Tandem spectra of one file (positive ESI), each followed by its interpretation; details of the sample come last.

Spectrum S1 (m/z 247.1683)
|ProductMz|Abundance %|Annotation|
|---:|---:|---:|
|247.169|100|C16H23O2+ precursor|
|229.159|16|C16H21O+|
|211.148|30|C16H19+|
|201.163|4|C15H21+|
|196.125|4||
|191.107|6|C12H15O2+|
|187.148|44|C14H19+|
|187.112|5|C13H15O+|
|185.133|9|C14H17+|
|183.116|5|C14H15+|
|173.132|5|C13H17+|
|169.101|12|C13H13+|
|159.117|10|C12H15+|
|157.100|4|C12H13+|
|153.091|4|C9H13O2+|
|147.117|29|C11H15+|
|146.109|3||
|145.101|15|C11H13+|
|135.080|3|C9H11O+|
|133.101|24|C10H13+|
|131.085|9|C10H11+|
|124.087|17||
|121.101|5|C9H13+|
|119.085|32|C9H11+|
|107.085|11|C8H11+|
|105.070|31|C8H9+|
|101.060|11|C5H9O2+|
|99.044|5|C5H7O2+|
|95.085|15|C7H11+|
|93.070|8|C7H9+|
|91.054|4|C7H7+|
|85.065|4|C5H9O+|
|83.049|4|C5H7O+|
|81.070|18|C6H9+|
|67.055|3|C5H7+|
|55.055|8|C4H7+|
Call: The ion is C16H23O2+. Confidence 1.00. Elutes at 5.1 min.

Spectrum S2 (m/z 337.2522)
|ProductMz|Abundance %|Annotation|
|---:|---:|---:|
|337.254|100|C24H33O+ precursor|
|319.241|17|C24H31+|
|281.190|4|C20H25O+|
|279.210|25|C21H27+|
|267.212|5||
|263.180|4|C20H23+|
|241.161|6||
|227.144|7||
|223.149|6|C17H19+|
|215.144|2||
|213.164|9|C16H21+|
|211.149|4||
|209.133|5|C16H17+|
|197.133|4|C15H17+|
|185.133|5|C14H17+|
|175.113|4|C12H15O+|
|173.133|4|C13H17+|
|171.117|5|C13H15+|
|169.101|5|C13H13+|
|161.133|4|C12H17+|
|159.117|14|C12H15+|
|157.102|7|C12H13+|
|147.117|3|C11H15+|
|145.102|7|C11H13+|
|135.117|7|C10H15+|
|133.102|5|C10H13+|
|131.086|5|C10H11+|
|123.117|3|C9H15+|
|121.101|7|C9H13+|
|119.086|4|C9H11+|
|109.102|6|C8H13+|
|107.086|7|C8H11+|
|105.070|4|C8H9+|
|95.085|9|C7H11+|
|93.070|8|C7H9+|
|81.070|7|C6H9+|
Call: Ion formula probably C24H33O+. May be an in-source fragment. Confidence 0.85. Elutes at 5.3 min.

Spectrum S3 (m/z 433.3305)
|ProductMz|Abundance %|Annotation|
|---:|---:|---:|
|433.332|45|C27H45O4+ precursor|
|416.324|12||
|415.321|100|C27H43O3+|
|397.311|13|C27H41O2+|
|379.299|6|C27H39O+|
|369.316|3|C26H41O+|
|303.231|7||
|215.144|5||
|201.127|5|C14H17O+|
|177.128|5|C12H17O+|
|175.112|22||
|173.133|5|C13H17+|
|161.132|5|C12H17+|
|159.117|6|C12H15+|
|157.101|6|C12H13+|
|149.132|6|C11H17+|
|147.117|8|C11H15+|
|145.101|4|C11H13+|
|135.117|8|C10H15+|
|135.081|3||
|133.101|7|C10H13+|
|131.086|3|C10H11+|
|123.117|5|C9H15+|
|121.101|7|C9H13+|
|121.065|3||
|119.086|4|C9H11+|
|109.101|19|C8H13+|
|107.085|9|C8H11+|
|105.070|4|C8H9+|
|99.080|3||
|95.086|23|C7H11+|
|93.070|6|C7H9+|
|83.086|3|C6H11+|
|81.070|18|C6H9+|
|69.070|4|C5H9+|
|67.055|5|C5H7+|
Call: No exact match. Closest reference: Deoxycholic acid, CC(CCC(=O)O)C1CCC2C3CCC4CC(O)CCC4(C)C3CC(O)C12C ([M+H-H2O]+ 375.2894), shifted by +58.0419 (+C3H6O). Ion formula C27H45O4+. The link is tentative. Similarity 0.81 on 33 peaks. Elutes at 5.1 min.

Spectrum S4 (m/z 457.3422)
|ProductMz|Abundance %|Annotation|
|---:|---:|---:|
|457.342|24|C28H45N2O3+ precursor|
|440.336|14||
|439.332|100|C28H43N2O2+|
|149.096|1||
|123.092|3||
|121.101|1||
|109.101|3||
|109.076|3||
|107.086|1||
|95.086|2||
|81.070|1||
Call: Ion C28H45N2O3+, likely [M+H]+ of C28H44N2O3; structure open. Confidence 0.91. Elutes at 5.1 min.

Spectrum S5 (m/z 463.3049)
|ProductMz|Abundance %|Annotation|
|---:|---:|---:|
|445.294|52|C27H41O5+|
|427.283|88|C27H39O4+|
|410.277|13||
|409.273|100|C27H37O3+|
|399.290|52|C26H39O3+|
|391.263|25|C27H35O2+|
|382.282|14||
|381.279|75|C26H37O2+|
|367.263|27||
|239.179|12|C18H23+|
|225.164|20|C17H21+|
|215.143|15|C15H19O+|
|211.148|19|C16H19+|
|199.148|15|C15H19+|
|197.133|23|C15H17+|
|185.133|16|C14H17+|
|183.117|19|C14H15+|
|171.117|28|C13H15+|
|159.117|19|C12H15+|
|157.101|20|C12H13+|
|147.117|12|C11H15+|
|145.101|16|C11H13+|
|143.107|19||
|143.085|15|C11H11+|
|133.101|14|C10H13+|
|131.086|16|C10H11+|
|121.101|12|C9H13+|
|119.086|13|C9H11+|
|109.101|33|C8H13+|
|107.085|22|C8H11+|
|105.070|16|C8H9+|
|97.101|47||
|95.085|28|C7H11+|
|93.070|20|C7H9+|
|81.070|20|C6H9+|
|69.070|12||
Call: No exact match. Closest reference: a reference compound, CC(CCC(=O)O)C1CCC2C3C(=O)C(O)C4CC(O)CCC4(C)C3CCC12C ([M+H]+ 407.2792), shifted by +56.0262 (+C3H4O). That gives C27H42O6 ([M+H]+). The link is tentative. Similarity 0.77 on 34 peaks. Elutes at 5.0 min.

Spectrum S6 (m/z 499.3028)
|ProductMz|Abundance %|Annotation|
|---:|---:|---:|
|499.301|100|C28H44NaO6+ precursor|
|482.294|5||
|481.292|28|C28H42NaO5+|
|463.283|2||
|436.389|1||
|423.289|8|C28H39O3+|
|405.277|2|C26H38NaO2+|
|345.121|1||
|197.132|2|C15H17+|
|135.117|1||
|133.100|1||
|131.085|1||
|95.085|2|C7H11+|
|83.086|1||
Call: Ion C28H44NaO6+, likely [M+Na]+ of C28H44O6; structure open. Confidence 0.97. Elutes at 5.0 min.

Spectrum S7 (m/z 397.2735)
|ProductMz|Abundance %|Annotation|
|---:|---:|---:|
|397.269|11|C26H37O3+ precursor|
|379.265|24||
|307.203|12||
|237.186|9|C15H25O2+|
|219.174|8|C15H23O+|
|209.133|8|C16H17+|
|203.180|18|C15H23+|
|203.106|9|C13H15O2+|
|201.164|100|C15H21+|
|198.814|8||
|191.107|34|C12H15O2+|
|189.164|12|C14H21+|
|187.111|12|C13H15O+|
|177.092|9|C11H13O2+|
|175.111|11|C12H15O+|
|173.132|11|C13H17+|
|173.096|90|C12H13O+|
|171.081|9|C12H11O+|
|159.117|31|C12H15+|
|157.101|10|C12H13+|
|155.085|11|C12H11+|
|147.117|71|C11H15+|
|147.081|8|C10H11O+|
|145.101|28|C11H13+|
|135.117|9|C10H15+|
|133.102|12|C10H13+|
|131.086|14|C10H11+|
|123.116|9|C9H15+|
|113.096|11|C7H13O+|
|111.080|16|C7H11O+|
|109.101|29|C8H13+|
|107.085|10|C8H11+|
|105.070|12|C8H9+|
|97.065|10|C6H9O+|
|95.086|13|C7H11+|
|81.070|10|C6H9+|
Call: The ion is C26H37O3+. Confidence 0.99. Elutes at 5.1 min.

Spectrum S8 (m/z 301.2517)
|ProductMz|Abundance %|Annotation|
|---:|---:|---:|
|301.251|73|C21H33O+ precursor|
|284.245|17||
|283.242|100|C21H31+|
|255.210|6|C19H27+|
|213.164|15|C16H21+|
|205.159|13|C14H21O+|
|201.164|20|C15H21+|
|199.147|13|C15H19+|
|189.164|34|C14H21+|
|187.148|46|C14H19+|
|175.148|25|C13H19+|
|173.132|26|C13H17+|
|165.127|20|C11H17O+|
|163.148|35|C12H19+|
|161.132|30|C12H17+|
|159.117|28|C12H15+|
|151.112|14|C10H15O+|
|149.132|22|C11H17+|
|147.117|33|C11H15+|
|145.101|21|C11H13+|
|135.117|46|C10H15+|
|133.101|40|C10H13+|
|131.086|13|C10H11+|
|123.117|15|C9H15+|
|121.101|30|C9H13+|
|119.086|15|C9H11+|
|109.101|32|C8H13+|
|107.085|27|C8H11+|
|105.070|21|C8H9+|
|97.101|7|C7H13+|
|95.086|39|C7H11+|
|93.070|16|C7H9+|
|83.085|6|C6H11+|
|81.070|30|C6H9+|
|69.070|6|C5H9+|
|67.055|7|C5H7+|
Call: The ion is C21H33O+. Confidence 0.99. Elutes at 5.1 min.
Possible structures for C21H32O [M+H]+ (probability): C=CC1CCC2C3CCC4CCCCC4(C)C3C(=O)CC12C, p=0.08; CC(=O)C1CCC2C3CCC4CCCCC4(C)C3=CCC12C, p=0.08; CCC1=CCC2C3CCC4CCCCC4(C)C3CC(=O)C12C, p=0.04; other, p=0.80

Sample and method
Species: Rattus norvegicus
MS platform: maXis
Material: feces
Method: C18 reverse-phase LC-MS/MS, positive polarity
Study: MJ2.1 Metaboloties - C18-LC-MS/MS - Positive polarity
Tags: MJ2.1 metabolites
Repository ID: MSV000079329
